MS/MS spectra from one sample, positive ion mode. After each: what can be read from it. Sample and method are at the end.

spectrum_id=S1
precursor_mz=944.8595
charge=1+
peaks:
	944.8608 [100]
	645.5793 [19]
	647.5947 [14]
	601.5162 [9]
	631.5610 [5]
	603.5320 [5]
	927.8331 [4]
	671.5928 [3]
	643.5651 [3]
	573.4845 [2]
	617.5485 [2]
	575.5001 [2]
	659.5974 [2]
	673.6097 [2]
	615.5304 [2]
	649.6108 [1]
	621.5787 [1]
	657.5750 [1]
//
triacylglycerol; TG 57:3; C60H110O6; [M+NH4]+. Retention 11.0 min.
Fragment ions: 944.8608 C60H114NO6+ (precursor); 927.8331 C60H111O6+ (NH3 lost); 673.6097 C44H81O4+; 671.5928 C44H79O4+; 659.5974 C43H79O4+; 649.6108 C42H81O4+; 647.5947 C42H79O4+; 645.5793 C42H77O4+; 643.5651 C42H75O4+; 631.5610 C41H75O4+; 621.5787 C40H77O4+; 617.5485 C40H73O4+; 615.5304 C40H71O4+; 603.5320 C39H71O4+; 601.5162 C39H69O4+; 575.5001 C37H67O4+; 573.4845 C37H65O4+

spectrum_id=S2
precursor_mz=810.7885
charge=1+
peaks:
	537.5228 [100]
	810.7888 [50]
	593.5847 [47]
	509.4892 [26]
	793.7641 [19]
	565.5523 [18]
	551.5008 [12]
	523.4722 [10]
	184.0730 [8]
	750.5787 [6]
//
Ion formula probably C51H104NO5+. Retention 10.9 min.
Fragment ions: 810.7888 C51H104NO5+ (precursor); 793.7641 C51H101O5+ (NH3 lost); 593.5847 C39H77O3+; 565.5523 C37H73O3+; 537.5228 C35H69O3+; 509.4892 C33H65O3+

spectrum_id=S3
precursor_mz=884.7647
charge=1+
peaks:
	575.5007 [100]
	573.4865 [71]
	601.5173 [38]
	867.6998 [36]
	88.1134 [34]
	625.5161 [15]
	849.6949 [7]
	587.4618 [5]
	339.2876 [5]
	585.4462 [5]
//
The ion is C56H102NO6+. Class: Glycerolipids. Retention 9.5 min.
Fragment ions: 625.5161 C41H69O4+; 601.5173 C39H69O4+; 575.5007 C37H67O4+; 573.4865 C37H65O4+; 339.2876 C21H39O3+

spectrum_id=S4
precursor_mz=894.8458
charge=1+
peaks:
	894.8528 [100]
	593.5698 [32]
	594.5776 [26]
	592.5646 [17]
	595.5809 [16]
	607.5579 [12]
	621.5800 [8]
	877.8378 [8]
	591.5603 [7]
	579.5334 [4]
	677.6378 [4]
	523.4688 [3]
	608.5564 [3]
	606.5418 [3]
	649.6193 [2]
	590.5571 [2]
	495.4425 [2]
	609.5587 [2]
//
The ion is C56H112NO6+. Class: Glycerolipids. Retention 11.1 min.
Fragment ions: 894.8528 C56H112NO6+ (precursor); 621.5800 C40H77O4+; 608.5564 C38H74NO4+; 594.5776 C38H76NO3+; 592.5646 C38H74NO3+; 579.5334 C37H71O4+; 523.4688 C33H63O4+; 495.4425 C31H59O4+

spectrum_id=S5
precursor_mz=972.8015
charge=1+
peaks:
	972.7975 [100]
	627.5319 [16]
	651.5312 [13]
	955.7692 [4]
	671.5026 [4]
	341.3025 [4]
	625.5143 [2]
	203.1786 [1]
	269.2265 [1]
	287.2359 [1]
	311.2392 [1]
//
Level 3: TG 60:10 | C63H102O6 | [M+NH4]+. Retention 10.2 min.
Fragment ions: 972.7975 C63H106NO6+ (precursor); 955.7692 C63H103O6+ (NH3 lost); 671.5026 C45H67O4+; 651.5312 C43H71O4+; 627.5319 C41H71O4+; 625.5143 C41H69O4+; 341.3025 C21H41O3+; 287.2359 C20H31O+; 269.2265 C20H29+; 203.1786 C15H23+

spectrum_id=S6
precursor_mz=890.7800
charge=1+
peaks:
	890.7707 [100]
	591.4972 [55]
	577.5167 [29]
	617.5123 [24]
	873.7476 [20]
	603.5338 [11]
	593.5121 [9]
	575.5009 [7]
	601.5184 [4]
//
Level 3: C55H100O7 | [M+NH4]+ | TG 52:3;O or isomer. Belongs to triacylglycerol. Retention 9.5 min.
Fragment ions: 890.7707 C55H104NO7+ (precursor); 617.5123 C39H69O5+; 603.5338 C39H71O4+; 601.5184 C39H69O4+; 593.5121 C37H69O5+; 591.4972 C37H67O5+; 577.5167 C37H69O4+; 575.5009 C37H67O4+

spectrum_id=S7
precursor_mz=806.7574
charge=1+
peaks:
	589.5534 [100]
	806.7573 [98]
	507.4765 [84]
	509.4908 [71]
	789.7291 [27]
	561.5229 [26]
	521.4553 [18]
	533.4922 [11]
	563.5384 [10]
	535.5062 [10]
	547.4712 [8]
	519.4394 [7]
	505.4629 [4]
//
C51H100NO5+; most likely C51H96O5 as [M+NH4]+. No structure assigned. Class: Glycerolipids. Retention 10.5 min.
Fragment ions: 806.7573 C51H100NO5+ (precursor); 789.7291 C51H97O5+ (NH3 lost); 589.5534 C39H73O3+; 563.5384 C37H71O3+; 561.5229 C37H69O3+; 535.5062 C35H67O3+; 533.4922 C35H65O3+; 521.4553 C33H61O4+; 509.4908 C33H65O3+; 507.4765 C33H63O3+; 505.4629 C33H61O3+

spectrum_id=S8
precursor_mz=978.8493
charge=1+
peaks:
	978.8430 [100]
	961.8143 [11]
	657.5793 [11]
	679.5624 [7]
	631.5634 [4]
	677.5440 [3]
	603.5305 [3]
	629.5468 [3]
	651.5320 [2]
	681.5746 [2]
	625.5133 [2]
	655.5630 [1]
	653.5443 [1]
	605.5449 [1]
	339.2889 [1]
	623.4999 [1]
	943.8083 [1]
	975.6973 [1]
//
triacylglycerol; TG 60:7; C63H108O6; [M+NH4]+. Retention 10.6 min.
Fragment ions: 978.8430 C63H112NO6+ (precursor); 961.8143 C63H109O6+ (NH3 lost); 943.8083 C63H107O5+ (H2O + NH3 lost); 679.5624 C45H75O4+; 657.5793 C43H77O4+; 655.5630 C43H75O4+; 651.5320 C43H71O4+; 631.5634 C41H75O4+; 629.5468 C41H73O4+; 623.4999 C41H67O4+; 603.5305 C39H71O4+; 339.2889 C21H39O3+

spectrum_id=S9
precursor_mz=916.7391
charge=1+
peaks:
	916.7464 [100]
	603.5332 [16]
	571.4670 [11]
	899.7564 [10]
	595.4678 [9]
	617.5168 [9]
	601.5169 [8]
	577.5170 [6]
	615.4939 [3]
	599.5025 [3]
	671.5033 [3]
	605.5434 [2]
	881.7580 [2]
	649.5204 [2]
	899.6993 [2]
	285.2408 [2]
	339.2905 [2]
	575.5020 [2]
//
Formula only (level 4): ion C59H98NO6+; adduct uncertain. Retention 9.7 min.
Fragment ions: 916.7464 C59H98NO6+ (precursor); 671.5033 C45H67O4+; 649.5204 C43H69O4+; 615.4939 C39H67O5+; 603.5332 C39H71O4+; 601.5169 C39H69O4+; 599.5025 C39H67O4+; 595.4678 C39H63O4+; 577.5170 C37H69O4+; 575.5020 C37H67O4+; 339.2905 C21H39O3+; 285.2408 C17H33O3+

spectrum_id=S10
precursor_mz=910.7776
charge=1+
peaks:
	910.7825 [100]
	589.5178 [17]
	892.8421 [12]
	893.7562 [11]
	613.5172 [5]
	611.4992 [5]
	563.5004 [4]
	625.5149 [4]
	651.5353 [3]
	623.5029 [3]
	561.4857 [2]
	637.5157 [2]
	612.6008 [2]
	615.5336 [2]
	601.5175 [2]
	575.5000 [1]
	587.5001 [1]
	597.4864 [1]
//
C58H104NO6+; most likely C58H100O6 as [M+NH4]+. No structure assigned. Class: Glycerolipids. Retention 10.2 min.
Fragment ions: 910.7825 C58H104NO6+ (precursor); 893.7562 C58H101O6+ (NH3 lost); 651.5353 C43H71O4+; 637.5157 C42H69O4+; 625.5149 C41H69O4+; 623.5029 C41H67O4+; 615.5336 C40H71O4+; 613.5172 C40H69O4+; 611.4992 C40H67O4+; 601.5175 C39H69O4+; 597.4864 C39H65O4+; 589.5178 C38H69O4+; 587.5001 C38H67O4+; 575.5000 C37H67O4+; 563.5004 C36H67O4+; 561.4857 C36H65O4+

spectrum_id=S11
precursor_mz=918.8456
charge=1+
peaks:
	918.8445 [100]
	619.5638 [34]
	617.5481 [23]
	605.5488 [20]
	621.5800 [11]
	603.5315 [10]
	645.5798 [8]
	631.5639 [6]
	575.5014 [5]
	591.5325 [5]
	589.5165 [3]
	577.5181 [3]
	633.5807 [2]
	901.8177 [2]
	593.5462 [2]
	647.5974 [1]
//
[M+NH4]+ of TG 55:2, C58H108O6 (rule-based lipid annotation). Retention 10.9 min.
Fragment ions: 918.8445 C58H112NO6+ (precursor); 901.8177 C58H109O6+ (NH3 lost); 647.5974 C42H79O4+; 645.5798 C42H77O4+; 633.5807 C41H77O4+; 631.5639 C41H75O4+; 621.5800 C40H77O4+; 619.5638 C40H75O4+; 617.5481 C40H73O4+; 605.5488 C39H73O4+; 603.5315 C39H71O4+; 593.5462 C38H73O4+; 591.5325 C38H71O4+; 589.5165 C38H69O4+; 577.5181 C37H69O4+; 575.5014 C37H67O4+

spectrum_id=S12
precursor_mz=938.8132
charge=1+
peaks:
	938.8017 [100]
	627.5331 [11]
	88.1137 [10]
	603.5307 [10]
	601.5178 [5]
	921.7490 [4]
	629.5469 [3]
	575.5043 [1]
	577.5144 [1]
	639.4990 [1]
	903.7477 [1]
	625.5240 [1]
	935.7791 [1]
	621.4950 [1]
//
The ion is C60H108NO6+. Class: Glycerolipids. Retention 9.8 min.
Fragment ions: 639.4990 C41H67O5+; 629.5469 C41H73O4+; 627.5331 C41H71O4+; 603.5307 C39H71O4+; 601.5178 C39H69O4+; 575.5043 C37H67O4+

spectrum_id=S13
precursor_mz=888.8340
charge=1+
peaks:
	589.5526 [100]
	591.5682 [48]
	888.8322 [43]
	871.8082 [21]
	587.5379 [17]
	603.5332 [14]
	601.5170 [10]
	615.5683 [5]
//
Ion formula probably C57H110NO5+. Retention 11.0 min.
Fragment ions: 888.8322 C57H110NO5+ (precursor); 871.8082 C57H107O5+ (NH3 lost); 615.5683 C41H75O3+; 603.5332 C39H71O4+; 591.5682 C39H75O3+; 589.5526 C39H73O3+; 587.5379 C39H71O3+

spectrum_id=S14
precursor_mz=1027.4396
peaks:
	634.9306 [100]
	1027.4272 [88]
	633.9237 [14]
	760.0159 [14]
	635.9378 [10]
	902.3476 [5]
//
Not annotated. Retention 11.1 min.

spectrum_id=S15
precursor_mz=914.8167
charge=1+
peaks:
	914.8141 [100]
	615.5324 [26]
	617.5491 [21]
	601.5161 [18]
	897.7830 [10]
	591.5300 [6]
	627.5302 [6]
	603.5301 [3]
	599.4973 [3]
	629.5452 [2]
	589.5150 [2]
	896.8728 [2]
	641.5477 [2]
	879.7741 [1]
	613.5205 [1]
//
The ion is C58H108NO6+. Class: Glycerolipids. Retention 10.5 min.
Fragment ions: 914.8141 C58H108NO6+ (precursor); 879.7741 C58H103O5+ (H2O + NH3 lost); 641.5477 C42H73O4+; 627.5302 C41H71O4+; 617.5491 C40H73O4+; 615.5324 C40H71O4+; 613.5205 C40H69O4+; 603.5301 C39H71O4+; 601.5161 C39H69O4+; 591.5300 C38H71O4+; 589.5150 C38H69O4+

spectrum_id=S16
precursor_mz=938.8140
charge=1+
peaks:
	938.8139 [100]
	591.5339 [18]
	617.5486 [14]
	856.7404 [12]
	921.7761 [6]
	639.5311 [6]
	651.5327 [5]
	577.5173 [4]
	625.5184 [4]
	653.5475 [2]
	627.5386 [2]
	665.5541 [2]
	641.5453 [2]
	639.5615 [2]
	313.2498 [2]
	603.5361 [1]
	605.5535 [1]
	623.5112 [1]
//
The ion is C60H108NO6+. Class: Glycerolipids. Retention 10.5 min.
Fragment ions: 938.8139 C60H108NO6+ (precursor); 856.7404 C54H98NO6+ (C6H10 lost); 665.5541 C44H73O4+; 653.5475 C43H73O4+; 651.5327 C43H71O4+; 641.5453 C42H73O4+; 639.5311 C42H71O4+; 627.5386 C41H71O4+; 625.5184 C41H69O4+; 617.5486 C40H73O4+; 603.5361 C39H71O4+; 591.5339 C38H71O4+; 577.5173 C37H69O4+

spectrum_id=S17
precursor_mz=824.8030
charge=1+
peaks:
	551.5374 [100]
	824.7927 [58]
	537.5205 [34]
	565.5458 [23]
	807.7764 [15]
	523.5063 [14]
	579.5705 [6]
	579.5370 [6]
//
The ion is C52H106NO5+. Class: Glycerolipids. Retention 11.0 min.
Fragment ions: 807.7764 C52H103O5+ (NH3 lost); 579.5705 C38H75O3+; 551.5374 C36H71O3+; 537.5205 C35H69O3+; 523.5063 C34H67O3+

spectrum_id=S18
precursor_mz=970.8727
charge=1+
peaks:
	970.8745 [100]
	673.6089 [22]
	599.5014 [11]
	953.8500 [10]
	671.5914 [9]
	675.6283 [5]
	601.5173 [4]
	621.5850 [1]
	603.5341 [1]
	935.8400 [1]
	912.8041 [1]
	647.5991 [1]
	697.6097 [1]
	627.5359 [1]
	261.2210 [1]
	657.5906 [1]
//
Lipid: TG 59:4 (C62H112O6, [M+NH4]+). Sum composition; the individual chains are not resolved. Retention 11.0 min.
Fragment ions: 970.8745 C62H116NO6+ (precursor); 953.8500 C62H113O6+ (NH3 lost); 935.8400 C62H111O5+ (H2O + NH3 lost); 912.8041 C58H106NO6+ (C4H10 lost); 697.6097 C46H81O4+; 675.6283 C44H83O4+; 673.6089 C44H81O4+; 647.5991 C42H79O4+; 627.5359 C41H71O4+; 603.5341 C39H71O4+; 601.5173 C39H69O4+; 599.5014 C39H67O4+; 261.2210 C18H29O+

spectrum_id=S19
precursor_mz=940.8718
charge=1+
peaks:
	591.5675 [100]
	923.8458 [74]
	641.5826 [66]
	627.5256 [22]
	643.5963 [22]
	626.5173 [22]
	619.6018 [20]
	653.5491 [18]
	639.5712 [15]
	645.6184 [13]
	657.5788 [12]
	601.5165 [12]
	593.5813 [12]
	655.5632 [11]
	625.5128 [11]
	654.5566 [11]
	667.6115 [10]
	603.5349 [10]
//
The ion is C61H114NO5+. Class: Glycerolipids. Retention 11.1 min.
Fragment ions: 923.8458 C61H111O5+ (NH3 lost); 657.5788 C43H77O4+; 655.5632 C43H75O4+; 654.5566 C43H74O4+•; 645.6184 C43H81O3+; 641.5826 C43H77O3+; 639.5712 C43H75O3+; 627.5256 C40H69NO4+•; 619.6018 C41H79O3+; 603.5349 C39H71O4+; 601.5165 C39H69O4+; 591.5675 C39H75O3+

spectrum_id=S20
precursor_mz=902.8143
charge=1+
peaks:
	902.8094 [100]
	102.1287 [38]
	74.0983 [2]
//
The ion is C57H108NO6+. Class: Glycerolipids. Retention 9.9 min.

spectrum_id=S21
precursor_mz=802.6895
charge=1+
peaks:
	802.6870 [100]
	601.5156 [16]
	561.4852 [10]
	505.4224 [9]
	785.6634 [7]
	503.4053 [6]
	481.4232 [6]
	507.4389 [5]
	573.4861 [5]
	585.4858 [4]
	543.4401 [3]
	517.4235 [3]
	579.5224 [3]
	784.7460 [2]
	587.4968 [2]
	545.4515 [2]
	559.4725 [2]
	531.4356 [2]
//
Level 3: TG 47:4 | C50H88O6 | [M+NH4]+. Retention 9.6 min.
Fragment ions: 802.6870 C50H92NO6+ (precursor); 785.6634 C50H89O6+ (NH3 lost); 601.5156 C39H69O4+; 585.4858 C38H65O4+; 573.4861 C37H65O4+; 561.4852 C36H65O4+; 559.4725 C36H63O4+; 543.4401 C35H59O4+; 517.4235 C33H57O4+; 507.4389 C32H59O4+; 505.4224 C32H57O4+; 481.4232 C30H57O4+

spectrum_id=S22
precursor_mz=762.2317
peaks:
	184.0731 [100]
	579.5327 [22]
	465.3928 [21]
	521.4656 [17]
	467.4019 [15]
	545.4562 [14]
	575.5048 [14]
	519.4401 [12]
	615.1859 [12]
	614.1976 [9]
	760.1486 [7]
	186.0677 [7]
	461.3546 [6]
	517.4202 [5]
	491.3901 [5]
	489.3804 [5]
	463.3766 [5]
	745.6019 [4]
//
No annotation. Retention 9.5 min.

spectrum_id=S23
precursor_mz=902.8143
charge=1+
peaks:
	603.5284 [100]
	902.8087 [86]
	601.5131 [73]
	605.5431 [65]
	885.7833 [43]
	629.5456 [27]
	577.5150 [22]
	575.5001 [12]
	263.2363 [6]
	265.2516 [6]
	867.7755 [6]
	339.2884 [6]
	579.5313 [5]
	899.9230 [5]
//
The ion is best explained as C57H108NO6+. Retention 10.6 min.
Fragment ions: 902.8087 C57H108NO6+ (precursor); 867.7755 C57H103O5+ (H2O + NH3 lost); 629.5456 C41H73O4+; 579.5313 C37H71O4+; 577.5150 C37H69O4+; 575.5001 C37H67O4+; 339.2884 C21H39O3+; 265.2516 C18H33O+; 263.2363 C18H31O+

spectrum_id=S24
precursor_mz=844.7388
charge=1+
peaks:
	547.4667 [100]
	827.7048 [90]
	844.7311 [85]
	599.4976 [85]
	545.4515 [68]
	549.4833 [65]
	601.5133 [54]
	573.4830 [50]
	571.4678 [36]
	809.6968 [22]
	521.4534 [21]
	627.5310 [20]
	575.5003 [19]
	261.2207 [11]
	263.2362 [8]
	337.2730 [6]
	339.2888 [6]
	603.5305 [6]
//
Level 4: C53H98NO6+. Retention 9.9 min.
Fragment ions: 844.7311 C53H98NO6+ (precursor); 809.6968 C53H93O5+ (H2O + NH3 lost); 627.5310 C41H71O4+; 603.5305 C39H71O4+; 575.5003 C37H67O4+; 571.4678 C37H63O4+; 521.4534 C33H61O4+; 339.2888 C21H39O3+; 337.2730 C21H37O3+; 263.2362 C18H31O+; 261.2207 C18H29O+

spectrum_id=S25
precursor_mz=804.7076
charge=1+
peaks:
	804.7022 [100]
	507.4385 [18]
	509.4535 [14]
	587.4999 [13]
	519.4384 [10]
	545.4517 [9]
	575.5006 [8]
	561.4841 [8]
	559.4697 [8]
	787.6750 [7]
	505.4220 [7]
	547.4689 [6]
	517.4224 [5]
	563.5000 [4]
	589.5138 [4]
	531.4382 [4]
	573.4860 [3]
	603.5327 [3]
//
[M+NH4]+ of TG 47:3, C50H90O6 (rule-based lipid annotation). Sum composition; the individual chains are not resolved. Retention 9.8 min.
Fragment ions: 804.7022 C50H94NO6+ (precursor); 787.6750 C50H91O6+ (NH3 lost); 603.5327 C39H71O4+; 587.4999 C38H67O4+; 575.5006 C37H67O4+; 573.4860 C37H65O4+; 563.5000 C36H67O4+; 561.4841 C36H65O4+; 559.4697 C36H63O4+; 547.4689 C35H63O4+; 531.4382 C34H59O4+; 519.4384 C33H59O4+; 517.4224 C33H57O4+; 509.4535 C32H61O4+; 507.4385 C32H59O4+; 505.4220 C32H57O4+

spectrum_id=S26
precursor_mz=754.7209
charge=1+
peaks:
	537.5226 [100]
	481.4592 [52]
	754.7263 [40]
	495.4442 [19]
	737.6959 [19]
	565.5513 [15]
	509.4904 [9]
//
C47H96NO5+; most likely C47H92O5 as [M+NH4]+. No structure assigned. Class: Glycerolipids. Retention 10.4 min.
Fragment ions: 754.7263 C47H96NO5+ (precursor); 737.6959 C47H93O5+ (NH3 lost); 565.5513 C37H73O3+; 537.5226 C35H69O3+; 509.4904 C33H65O3+; 481.4592 C31H61O3+

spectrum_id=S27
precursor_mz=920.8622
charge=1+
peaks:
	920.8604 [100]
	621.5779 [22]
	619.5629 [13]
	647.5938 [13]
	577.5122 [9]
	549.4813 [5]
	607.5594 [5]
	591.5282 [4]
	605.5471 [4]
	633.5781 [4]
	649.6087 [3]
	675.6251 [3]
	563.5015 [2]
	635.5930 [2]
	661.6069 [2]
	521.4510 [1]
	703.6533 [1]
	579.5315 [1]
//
triacylglycerol; TG 55:1; C58H110O6; [M+NH4]+. Retention 11.1 min.
Fragment ions: 920.8604 C58H114NO6+ (precursor); 675.6251 C44H83O4+; 649.6087 C42H81O4+; 647.5938 C42H79O4+; 635.5930 C41H79O4+; 633.5781 C41H77O4+; 621.5779 C40H77O4+; 619.5629 C40H75O4+; 605.5471 C39H73O4+; 579.5315 C37H71O4+; 563.5015 C36H67O4+

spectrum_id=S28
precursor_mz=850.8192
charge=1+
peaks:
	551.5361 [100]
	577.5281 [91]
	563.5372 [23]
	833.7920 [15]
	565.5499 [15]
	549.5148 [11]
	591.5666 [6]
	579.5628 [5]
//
Ion formula probably C54H108NO5+. Retention 11.0 min.
Fragment ions: 833.7920 C54H105O5+ (NH3 lost); 591.5666 C39H75O3+; 563.5372 C37H71O3+; 551.5361 C36H71O3+

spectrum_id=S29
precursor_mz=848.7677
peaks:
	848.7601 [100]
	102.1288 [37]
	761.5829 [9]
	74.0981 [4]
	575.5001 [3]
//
Not annotated. Retention 9.6 min.

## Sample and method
Sample origin: Homo sapiens
Sample metadata: method: positive mode; material: postmortem serum; clinical group: control (non-SIDS death)
Dataset: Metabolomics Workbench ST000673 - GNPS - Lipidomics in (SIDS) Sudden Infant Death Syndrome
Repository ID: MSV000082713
